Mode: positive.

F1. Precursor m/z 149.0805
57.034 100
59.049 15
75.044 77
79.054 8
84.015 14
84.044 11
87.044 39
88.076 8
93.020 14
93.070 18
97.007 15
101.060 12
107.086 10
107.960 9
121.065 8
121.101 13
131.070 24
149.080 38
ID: Ion formula C6H13O4+; adduct and structure open. Estimated probability 0.99. Observed at 3.1 min.
Fragment ions: 57.034 C3H5O+ loss of C3H8O3 | 59.049 C3H7O+ loss of C3H6O3 | 75.044 C3H7O2+ loss of C3H6O2 | 87.044 C4H7O2+ loss of C2H6O2 | 101.060 C5H9O2+ loss of CH4O2 | 131.070 C6H11O3+ loss of H2O | 149.080 C6H13O4+ (precursor)

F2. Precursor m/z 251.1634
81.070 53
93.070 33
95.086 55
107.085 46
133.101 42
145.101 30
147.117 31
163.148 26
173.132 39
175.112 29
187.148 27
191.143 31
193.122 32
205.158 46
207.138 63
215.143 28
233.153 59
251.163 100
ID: Ion formula C15H23O3+; adduct and structure open. Estimated probability 1.00. Observed at 3.1 min.
Fragment ions: 81.070 C6H9+ | 93.070 C7H9+ | 95.086 C7H11+ | 107.085 C8H11+ | 133.101 C10H13+ | 145.101 C11H13+ | 147.117 C11H15+ | 163.148 C12H19+ loss of C3H4O3 | 173.132 C13H17+ loss of C2H6O3 | 175.112 C12H15O+ loss of C3H8O2 | 187.148 C14H19+ loss of CH2O2 + H2O | 191.143 C13H19O+ loss of C2H4O2 | 193.122 C12H17O2+ loss of C3H6O | 205.158 C14H21O+ loss of CH2O2 | 207.138 C13H19O2+ loss of C2H4O | 215.143 C15H19O+ loss of 2 H2O | 233.153 C15H21O2+ loss of H2O | 251.163 C15H23O3+ (precursor)

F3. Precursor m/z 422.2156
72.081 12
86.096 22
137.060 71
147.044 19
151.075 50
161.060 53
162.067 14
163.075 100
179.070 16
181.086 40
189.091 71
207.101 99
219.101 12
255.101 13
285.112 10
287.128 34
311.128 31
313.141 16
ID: Ion formula C22H32NO7+; adduct and structure open. Estimated probability 0.99. Observed at 3.2 min.
Fragment ions: 137.060 C8H9O2+ | 147.044 C9H7O2+ | 151.075 C9H11O2+ | 161.060 C10H9O2+ | 162.067 C10H10O2+• | 163.075 C10H11O2+ | 179.070 C10H11O3+ | 181.086 C10H13O3+ | 189.091 C12H13O2+ | 207.101 C12H15O3+ | 219.101 C13H15O3+ | 287.128 C17H19O4+ | 311.128 C19H19O4+

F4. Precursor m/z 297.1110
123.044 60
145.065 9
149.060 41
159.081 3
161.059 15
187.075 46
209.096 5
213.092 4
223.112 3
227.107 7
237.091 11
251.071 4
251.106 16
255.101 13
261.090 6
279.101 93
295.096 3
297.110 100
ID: No annotation. Observed at 3.2 min.

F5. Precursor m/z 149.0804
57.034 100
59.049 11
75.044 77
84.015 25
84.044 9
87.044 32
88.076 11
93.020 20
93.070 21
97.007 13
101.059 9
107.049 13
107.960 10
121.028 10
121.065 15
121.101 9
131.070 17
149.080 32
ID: Ion formula C6H13O4+; adduct and structure open. Estimated probability 0.99. Observed at 3.2 min.
Fragment ions: 57.034 C3H5O+ loss of C3H8O3 | 59.049 C3H7O+ loss of C3H6O3 | 75.044 C3H7O2+ loss of C3H6O2 | 87.044 C4H7O2+ loss of C2H6O2 | 101.059 C5H9O2+ loss of CH4O2 | 131.070 C6H11O3+ loss of H2O | 149.080 C6H13O4+ (precursor)

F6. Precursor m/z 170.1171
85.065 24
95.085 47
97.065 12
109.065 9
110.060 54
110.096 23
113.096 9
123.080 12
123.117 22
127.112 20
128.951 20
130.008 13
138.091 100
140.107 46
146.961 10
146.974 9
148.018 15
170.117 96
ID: Ion formula C9H16NO2+; adduct and structure open. Estimated probability 0.93. Observed at 3.2 min.
Fragment ions: 85.065 C5H9O+ loss of C4H7NO | 95.085 C7H11+ loss of C2H5NO2 | 97.065 C6H9O+ loss of C3H7NO | 109.065 C7H9O+ loss of C2H7NO | 110.060 C6H8NO+ loss of C3H8O | 110.096 C7H12N+ loss of C2H4O2 | 113.096 C7H13O+ loss of C2H3NO | 123.080 C8H11O+ loss of CH5NO | 127.112 C8H15O+ loss of HNCO | 138.091 C8H12NO+ loss of CH4O | 140.107 C8H14NO+ loss of CH2O | 170.117 C9H16NO2+ (precursor)

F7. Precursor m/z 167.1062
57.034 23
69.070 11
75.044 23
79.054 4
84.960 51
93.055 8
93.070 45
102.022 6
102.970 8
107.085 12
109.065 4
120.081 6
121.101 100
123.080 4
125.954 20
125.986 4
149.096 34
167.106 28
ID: Ion formula C10H15O2+; adduct and structure open. Estimated probability 0.99. Observed at 3.2 min.
Chance of each structure for C10H14O2 [M+H]+: 3,6-dimethyl-3a,4,7,7a-tetrahydro-3H-1-benzofuran-2-one, CC1=CCC2C(C1)OC(=O)C2C 0.10 | Nepetalactone, CC1=COC(=O)C2C(C)CCC12 0.04 | CC1=CCC2C(C)C(=O)OCC12 0.03 | none of these 0.83
Fragment ions: 57.034 C3H5O+ | 69.070 C5H9+ loss of C5H6O2 | 75.044 C3H7O2+ loss of C7H8 | 79.054 C6H7+ loss of C4H8O2 | 93.070 C7H9+ loss of C3H6O2 | 107.085 C8H11+ loss of C2H4O2 | 109.065 C7H9O+ loss of C3H6O | 121.101 C9H13+ loss of CH2O2 | 123.080 C8H11O+ loss of C2H4O | 149.096 C10H13O+ loss of H2O | 167.106 C10H15O2+ (precursor)

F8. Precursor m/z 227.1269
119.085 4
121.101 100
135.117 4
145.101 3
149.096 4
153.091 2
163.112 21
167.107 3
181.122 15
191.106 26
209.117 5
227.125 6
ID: Ion formula C12H19O4+; adduct and structure open. Estimated probability 1.00. Observed at 3.3 min.
Fragment ions: 119.085 C9H11+ | 121.101 C9H13+ | 135.117 C10H15+ loss of C2H4O4 | 149.096 C10H13O+ loss of C2H6O3 | 163.112 C11H15O+ loss of CH2O2 + H2O | 181.122 C11H17O2+ loss of CH2O2 | 191.106 C12H15O2+ loss of 2 H2O | 209.117 C12H17O3+ loss of H2O

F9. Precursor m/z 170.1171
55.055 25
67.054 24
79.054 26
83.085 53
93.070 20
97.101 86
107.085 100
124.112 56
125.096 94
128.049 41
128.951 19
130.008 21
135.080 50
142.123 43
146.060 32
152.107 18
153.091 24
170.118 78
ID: Ion formula C9H16NO2+; adduct and structure open. Estimated probability 1.00. Observed at 3.3 min.
Fragment ions: 55.055 C4H7+ | 67.054 C5H7+ | 79.054 C6H7+ loss of C3H9NO2 | 83.085 C6H11+ loss of C3H5NO2 | 93.070 C7H9+ loss of C2H7NO2 | 97.101 C7H13+ loss of C2H3NO2 | 107.085 C8H11+ loss of CH5NO2 | 124.112 C8H14N+ loss of CH2O2 | 125.096 C8H13O+ loss of CH3NO | 135.080 C9H11O+ loss of H2O + NH3 | 142.123 C8H16NO+ loss of CO | 152.107 C9H14NO+ loss of H2O | 153.091 C9H13O2+ loss of NH3 | 170.118 C9H16NO2+ (precursor)

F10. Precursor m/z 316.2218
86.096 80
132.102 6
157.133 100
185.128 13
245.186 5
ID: C15H30N3O4+; most likely C15H29N3O4 as [M+H]+. No structure assigned. Estimated probability 0.99. Observed at 3.3 min.
Chance of each structure for C15H29N3O4 [M+H]+: Ala-Ile-Ile, CCC(C)C(NC(=O)C(NC(=O)C(C)N)C(C)CC)C(=O)O 0.08 | Ala-Ile-Leu, CCC(C)C(NC(=O)C(C)N)C(=O)NC(CC(C)C)C(=O)O 0.06 | Ala-Leu-Ile, CCC(C)C(NC(=O)C(CC(C)C)NC(=O)C(C)N)C(=O)O 0.05 | Ala-Leu-Leu, CC(C)CC(NC(=O)C(CC(C)C)NC(=O)C(C)N)C(=O)O 0.03 | none of these 0.78
Fragment ions: 86.096 C5H12N+ | 132.102 C6H14NO2+ | 157.133 C8H17N2O+ | 185.128 C9H17N2O2+ | 245.186 C12H25N2O3+ loss of C3H5NO

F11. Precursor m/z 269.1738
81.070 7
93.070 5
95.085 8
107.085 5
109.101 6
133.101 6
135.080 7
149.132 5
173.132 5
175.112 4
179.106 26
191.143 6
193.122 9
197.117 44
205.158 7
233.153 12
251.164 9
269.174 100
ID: Ion formula C15H25O4+; adduct and structure open. Estimated probability 1.00. Observed at 3.4 min.
Fragment ions: 81.070 C6H9+ | 93.070 C7H9+ | 95.085 C7H11+ | 107.085 C8H11+ | 109.101 C8H13+ | 133.101 C10H13+ | 135.080 C9H11O+ | 149.132 C11H17+ | 173.132 C13H17+ loss of C2H8O4 | 175.112 C12H15O+ loss of C3H10O3 | 179.106 C11H15O2+ loss of C4H10O2 | 191.143 C13H19O+ loss of C2H6O3 | 193.122 C12H17O2+ loss of C3H8O2 | 197.117 C11H17O3+ loss of C4H8O | 205.158 C14H21O+ loss of CH2O2 + H2O | 233.153 C15H21O2+ loss of 2 H2O | 251.164 C15H23O3+ loss of H2O | 269.174 C15H25O4+ (precursor)

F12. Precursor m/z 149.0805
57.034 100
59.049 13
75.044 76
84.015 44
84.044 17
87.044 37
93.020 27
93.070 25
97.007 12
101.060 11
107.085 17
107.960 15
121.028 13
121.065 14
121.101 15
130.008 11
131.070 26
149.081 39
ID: Ion formula C6H13O4+; adduct and structure open. Estimated probability 0.99. Observed at 3.4 min.
Fragment ions: 57.034 C3H5O+ loss of C3H8O3 | 59.049 C3H7O+ loss of C3H6O3 | 75.044 C3H7O2+ loss of C3H6O2 | 87.044 C4H7O2+ loss of C2H6O2 | 101.060 C5H9O2+ loss of CH4O2 | 131.070 C6H11O3+ loss of H2O | 149.081 C6H13O4+ (precursor)

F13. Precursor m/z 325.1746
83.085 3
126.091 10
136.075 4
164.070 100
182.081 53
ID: Best ion formula, uncertain: C16H25N2O5+. This ion alone may not settle the call. Estimated probability 0.76. Observed at 3.4 min.
Fragment ions: 126.091 C7H12NO+ | 164.070 C9H10NO2+ | 182.081 C9H12NO3+

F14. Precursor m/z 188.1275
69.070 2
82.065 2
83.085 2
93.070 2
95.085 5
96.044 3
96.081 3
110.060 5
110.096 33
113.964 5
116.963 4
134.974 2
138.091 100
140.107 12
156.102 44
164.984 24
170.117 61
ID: C9H18NO3+; most likely C9H17NO3 as [M+H]+. No structure assigned. Estimated probability 0.87. Observed at 3.4 min.
Fragment ions: 95.085 C7H11+ loss of C2H7NO3 | 110.060 C6H8NO+ loss of C3H10O2 | 110.096 C7H12N+ loss of C2H6O3 | 138.091 C8H12NO+ loss of CH6O2 | 140.107 C8H14NO+ loss of CH4O2 | 156.102 C8H14NO2+ loss of CH4O | 170.117 C9H16NO2+ loss of H2O

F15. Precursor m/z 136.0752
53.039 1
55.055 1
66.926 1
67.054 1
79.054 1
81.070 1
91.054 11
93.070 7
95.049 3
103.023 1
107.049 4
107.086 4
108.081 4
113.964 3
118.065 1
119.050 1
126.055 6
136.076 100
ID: Ion formula C8H10NO+; adduct and structure open. Estimated probability 1.00. Observed at 3.6 min.
Fragment ions: 53.039 C4H5+ loss of C4H5NO | 55.055 C4H7+ loss of C4H3NO | 67.054 C5H7+ loss of C3H3NO | 79.054 C6H7+ loss of C2H3NO | 81.070 C6H9+ loss of C2HNO | 91.054 C7H7+ loss of CH3NO | 93.070 C7H9+ loss of HNCO | 95.049 C6H7O+ loss of C2H3N | 107.049 C7H7O+ loss of CH3N | 108.081 C7H10N+ loss of CO | 118.065 C8H8N+ loss of H2O | 119.050 C8H7O+ loss of NH3 | 136.076 C8H10NO+ (precursor)

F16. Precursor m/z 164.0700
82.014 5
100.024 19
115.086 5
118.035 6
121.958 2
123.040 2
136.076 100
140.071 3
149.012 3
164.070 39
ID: Ion formula C9H10NO2+; adduct and structure open. This ion alone may not settle the call. Estimated probability 0.98. Observed at 3.6 min.
Fragment ions: 136.076 C8H10NO+ loss of CO | 164.070 C9H10NO2+ (precursor)

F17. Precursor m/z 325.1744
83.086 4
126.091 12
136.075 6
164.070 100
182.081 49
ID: Best ion formula, uncertain: C16H25N2O5+. This ion alone may not settle the call. Estimated probability 0.76. Observed at 3.6 min.
Fragment ions: 126.091 C7H12NO+ | 136.075 C8H10NO+ | 164.070 C9H10NO2+ | 182.081 C9H12NO3+

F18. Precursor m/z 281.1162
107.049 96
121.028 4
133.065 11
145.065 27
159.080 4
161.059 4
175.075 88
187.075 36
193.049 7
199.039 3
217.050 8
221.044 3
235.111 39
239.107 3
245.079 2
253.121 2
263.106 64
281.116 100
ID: Ion formula C18H17O3+; adduct and structure open. Estimated probability 1.00. Observed at 3.6 min.
Fragment ions: 107.049 C7H7O+ | 133.065 C9H9O+ | 145.065 C10H9O+ | 159.080 C11H11O+ | 161.059 C10H9O2+ | 175.075 C11H11O2+ | 187.075 C12H11O2+ loss of C6H6O | 235.111 C17H15O+ loss of CH2O2 | 263.106 C18H15O2+ loss of H2O | 281.116 C18H17O3+ (precursor)

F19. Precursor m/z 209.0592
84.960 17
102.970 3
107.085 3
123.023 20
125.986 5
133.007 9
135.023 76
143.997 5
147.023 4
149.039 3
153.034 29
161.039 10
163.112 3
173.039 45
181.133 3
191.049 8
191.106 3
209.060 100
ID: Level 4: C14H9O2+. Observed at 3.7 min.

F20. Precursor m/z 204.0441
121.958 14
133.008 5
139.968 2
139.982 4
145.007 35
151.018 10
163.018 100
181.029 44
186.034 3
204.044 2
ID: No annotation. Observed at 3.7 min.

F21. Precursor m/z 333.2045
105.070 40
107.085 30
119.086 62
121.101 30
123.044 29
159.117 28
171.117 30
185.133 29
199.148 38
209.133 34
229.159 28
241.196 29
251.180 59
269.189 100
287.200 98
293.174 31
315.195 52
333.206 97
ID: Ion formula C20H29O4+; adduct and structure open. Estimated probability 1.00. Observed at 3.7 min.
Fragment ions: 105.070 C8H9+ | 107.085 C8H11+ | 119.086 C9H11+ | 121.101 C9H13+ | 123.044 C7H7O2+ | 159.117 C12H15+ | 171.117 C13H15+ | 185.133 C14H17+ | 199.148 C15H19+ | 229.159 C16H21O+ | 241.196 C18H25+ loss of C2H4O4 | 251.180 C19H23+ loss of CH6O4 | 269.189 C19H25O+ loss of CH2O2 + H2O | 287.200 C19H27O2+ loss of CH2O2 | 293.174 C17H25O4+ loss of C3H4 | 315.195 C20H27O3+ loss of H2O | 333.206 C20H29O4+ (precursor)

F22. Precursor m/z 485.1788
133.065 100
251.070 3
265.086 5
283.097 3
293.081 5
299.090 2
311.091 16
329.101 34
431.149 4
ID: Level 4: C26H29O9+. Observed at 3.8 min.
Fragment ions: 133.065 C9H9O+ | 265.086 C17H13O3+ | 293.081 C18H13O4+ | 311.091 C18H15O5+ | 329.101 C18H17O6+ | 431.149 C26H23O6+ loss of 3 H2O

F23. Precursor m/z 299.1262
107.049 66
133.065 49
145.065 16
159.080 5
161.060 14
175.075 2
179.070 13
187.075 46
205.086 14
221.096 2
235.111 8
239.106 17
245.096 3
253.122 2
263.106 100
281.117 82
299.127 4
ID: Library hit: Enterolactone; C18H18O4; [M+H]+; O=C1OCC(Cc2cccc(O)c2)C1Cc1cccc(O)c1. No standard was run, so an isomer is possible. Belongs to Lignans, neolignans and related compounds > Furanoid lignans. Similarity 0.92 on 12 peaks. Observed at 3.8 min.
Fragment ions: 107.049 C7H7O+ from *Cc1cccc(O)c1 | 133.065 C9H9O+ | 145.065 C10H9O+ | 159.080 C11H11O+ | 161.060 C10H9O2+ | 179.070 C10H11O3+ | 187.075 C12H11O2+ | 205.086 C12H13O3+ loss of C6H6O | 235.111 C17H15O+ loss of CH2O2 + H2O | 239.106 C16H15O2+ loss of C2H4O2 | 253.122 C17H17O2+ loss of CH2O2 | 263.106 C18H15O2+ loss of 2 H2O | 281.117 C18H17O3+ loss of H2O | 299.127 C18H19O4+ (precursor)

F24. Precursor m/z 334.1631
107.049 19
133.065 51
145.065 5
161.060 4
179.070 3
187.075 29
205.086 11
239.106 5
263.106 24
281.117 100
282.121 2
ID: Ion formula C18H24NO5+; adduct and structure open. Estimated probability 1.00. Observed at 3.8 min.
Fragment ions: 107.049 C7H7O+ | 133.065 C9H9O+ | 145.065 C10H9O+ | 187.075 C12H11O2+ | 205.086 C12H13O3+ | 239.106 C16H15O2+ loss of C2H9NO3 | 263.106 C18H15O2+ loss of H9NO3 | 281.117 C18H17O3+ loss of 2 H2O + NH3

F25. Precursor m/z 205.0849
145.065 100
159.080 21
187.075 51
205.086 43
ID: Ion formula C12H13O3+; adduct and structure open. Estimated probability 1.00. Observed at 3.8 min.
Chance of each structure for C12H12O3 [M+H]+: 3-(3-oxo-1,2-dihydroinden-5-yl)propanoic acid, O=C(O)CCc1ccc2c(c1)C(=O)CC2 0.04 | 2-(6-methyl-3-oxo-1,2-dihydroinden-1-yl)acetic acid, Cc1ccc2c(c1)C(CC(=O)O)CC2=O 0.04 | 2-(5-methyl-3-oxo-1,2-dihydroinden-1-yl)acetic acid, Cc1ccc2c(c1)C(=O)CC2CC(=O)O 0.03 | none of these 0.89
Fragment ions: 145.065 C10H9O+ loss of C2H4O2 | 159.080 C11H11O+ loss of CH2O2 | 187.075 C12H11O2+ loss of H2O | 205.086 C12H13O3+ (precursor)

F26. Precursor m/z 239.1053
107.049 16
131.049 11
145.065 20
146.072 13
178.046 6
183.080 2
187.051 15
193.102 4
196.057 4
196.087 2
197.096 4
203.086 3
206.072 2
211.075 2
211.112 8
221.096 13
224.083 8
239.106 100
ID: Ion formula C16H15O2+; adduct and structure open. Estimated probability 0.98. Observed at 3.8 min.
Fragment ions: 107.049 C7H7O+ | 131.049 C9H7O+ | 145.065 C10H9O+ loss of C6H6O | 146.072 C10H10O+• | 183.080 C13H11O+ loss of C3H4O | 193.102 C15H13+ loss of CH2O2 | 196.087 C14H12O+• | 197.096 C14H13O+ loss of C2H2O | 203.086 C16H11+ loss of 2 H2O | 206.072 C15H10O+• | 211.075 C14H11O2+ loss of C2H4 | 211.112 C15H15O+ loss of CO | 221.096 C16H13O+ loss of H2O | 224.083 C15H12O2+• | 239.106 C16H15O2+ (precursor)

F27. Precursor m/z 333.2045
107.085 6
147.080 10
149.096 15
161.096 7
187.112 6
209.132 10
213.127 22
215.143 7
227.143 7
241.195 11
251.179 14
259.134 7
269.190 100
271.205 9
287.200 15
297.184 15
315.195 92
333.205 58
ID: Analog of 11a-Hydroxy-4,4,9-trimethyl-9-vinyl-1,2,3,4,9,10,11,11a-octahydrodibenzo[c,e]oxepine-5,7-dione (C=CC1(C)C=C2C(=O)OC(=O)C3=C(CCCC3(C)C)C2(O)CC1); mass difference +16.0313, +CH4. That gives C20H28O4 ([M+H]+). The formula is firmer than the structure. Observed at 3.8 min.
Fragment ions: 107.085 C8H11+ | 147.080 C10H11O+ | 213.127 C15H17O+ | 215.143 C15H19O+ | 227.143 C16H19O+ | 241.195 C18H25+ loss of C2H4O4 | 251.179 C19H23+ loss of CH6O4 | 259.134 C16H19O3+ loss of C4H10O | 269.190 C19H25O+ loss of CH2O2 + H2O | 271.205 C19H27O+ loss of CH2O3 | 287.200 C19H27O2+ loss of CH2O2 | 297.184 C20H25O2+ loss of 2 H2O | 315.195 C20H27O3+ loss of H2O | 333.205 C20H29O4+ (precursor)

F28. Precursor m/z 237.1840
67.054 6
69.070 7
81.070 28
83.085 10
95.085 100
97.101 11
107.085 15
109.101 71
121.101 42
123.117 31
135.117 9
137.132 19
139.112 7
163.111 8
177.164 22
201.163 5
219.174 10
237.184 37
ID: Ion formula C15H25O2+; adduct and structure open. Estimated probability 1.00. Observed at 3.8 min.
Fragment ions: 67.054 C5H7+ | 69.070 C5H9+ | 81.070 C6H9+ | 83.085 C6H11+ | 95.085 C7H11+ | 97.101 C7H13+ | 107.085 C8H11+ | 109.101 C8H13+ | 121.101 C9H13+ | 123.117 C9H15+ | 135.117 C10H15+ | 137.132 C10H17+ | 139.112 C9H15O+ loss of C6H10O | 163.111 C11H15O+ loss of C4H10O | 177.164 C13H21+ loss of C2H4O2 | 201.163 C15H21+ loss of 2 H2O | 219.174 C15H23O+ loss of H2O | 237.184 C15H25O2+ (precursor)

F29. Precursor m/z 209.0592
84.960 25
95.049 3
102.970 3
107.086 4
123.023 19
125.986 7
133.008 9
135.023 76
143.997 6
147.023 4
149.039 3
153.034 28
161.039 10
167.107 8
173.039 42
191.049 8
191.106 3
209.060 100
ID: Precursor ion composition C14H9O2+; no structure assigned. Observed at 3.8 min.

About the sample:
Organism: Mandrillus sphinx
Instrument: Q Exactive
This injection: extract: 50% methanol; method: LC-MS/MS, Q Exactive, DDA; material: feces
Dataset: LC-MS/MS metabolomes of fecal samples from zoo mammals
